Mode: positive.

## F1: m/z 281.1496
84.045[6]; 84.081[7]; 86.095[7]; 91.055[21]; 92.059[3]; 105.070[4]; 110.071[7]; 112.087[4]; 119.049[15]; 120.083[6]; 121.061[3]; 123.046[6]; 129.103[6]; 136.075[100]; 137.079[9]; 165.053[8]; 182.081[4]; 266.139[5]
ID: Ion formula C14H21N2O4+; adduct and structure open. Likely class: Carboxylic acids and derivatives. Observed at 1.4 min.
Annotated peaks: 84.045 = C4H6NO+; 84.081 = C5H10N+; 86.095 = C5H12N+; 91.055 = C7H7+; 119.049 = C8H7O+; 129.103 = C6H13N2O+; 136.075 = C8H10NO+; 165.053 = C9H9O3+

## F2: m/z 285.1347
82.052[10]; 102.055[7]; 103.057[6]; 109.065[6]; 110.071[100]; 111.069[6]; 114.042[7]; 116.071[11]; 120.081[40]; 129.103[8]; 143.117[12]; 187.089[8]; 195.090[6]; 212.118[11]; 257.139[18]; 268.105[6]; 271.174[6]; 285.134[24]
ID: Likely formula C15H16N4O2 ([M+H]+, ion C15H17N4O2+). Likely class: Carboxylic acids and derivatives. Observed at 1.8 min.
Annotated peaks: 102.055 = C4H8NO2+; 109.065 = C7H9O+; 110.071 = C5H8N3+; 116.071 = C5H10NO2+; 120.081 = C8H10N+; 195.090 = C13H11N2+; 212.118 = C13H14N3+; 257.139 = C14H17N4O+
Structure candidates for C15H16N4O2 [M+H]+, most likely first: 39% CYCLO(-HIS-PHE), O=C1NC(Cc2cnc[nH]2)C(=O)NC1Cc1ccccc1; 4% 3-benzyl-6-(4H-imidazol-4-ylmethyl)piperazine-2,5-dione, O=C1NC(CC2C=NC=N2)C(=O)NC1Cc1ccccc1; 57% not listed

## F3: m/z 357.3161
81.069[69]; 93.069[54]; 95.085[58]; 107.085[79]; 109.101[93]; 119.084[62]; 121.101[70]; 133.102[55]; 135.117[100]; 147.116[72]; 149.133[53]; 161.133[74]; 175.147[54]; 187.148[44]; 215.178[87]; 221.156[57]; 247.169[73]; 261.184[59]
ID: Level 4: C25H41O+. Observed at 6.0 min.
Annotated peaks: 81.069 = C6H9+; 93.069 = C7H9+; 95.085 = C7H11+; 107.085 = C8H11+; 109.101 = C8H13+; 119.084 = C9H11+; 121.101 = C9H13+; 133.102 = C10H13+; 135.117 = C10H15+; 147.116 = C11H15+; 149.133 = C11H17+; 161.133 = C12H17+; 175.147 = C13H19+; 187.148 = C14H19+; 215.178 = C16H23+

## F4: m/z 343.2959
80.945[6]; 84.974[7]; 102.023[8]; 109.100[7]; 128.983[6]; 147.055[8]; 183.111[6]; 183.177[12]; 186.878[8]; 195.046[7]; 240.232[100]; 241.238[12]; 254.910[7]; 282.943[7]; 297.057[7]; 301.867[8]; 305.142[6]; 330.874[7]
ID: Ion formula C19H39N2O3+; adduct and structure open. Likely class: Carboxylic acids and derivatives. Observed at 4.6 min.
Annotated peaks: 109.100 = C8H13+; 183.111 = C9H15N2O2+; 240.232 = C15H30NO+

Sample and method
Source given for the study: multiple bacteria species
Instrument: maXis
Sample: material: bacterial culture; method: polar C18 reverse phase, positive ESI, maXis Q-ToF; time: 72 h anaerobic incubation; extract: methanol; strain: Coprobacillus sp. D6 (29_1); medium: reinforced clostridial medium with bile salts
Data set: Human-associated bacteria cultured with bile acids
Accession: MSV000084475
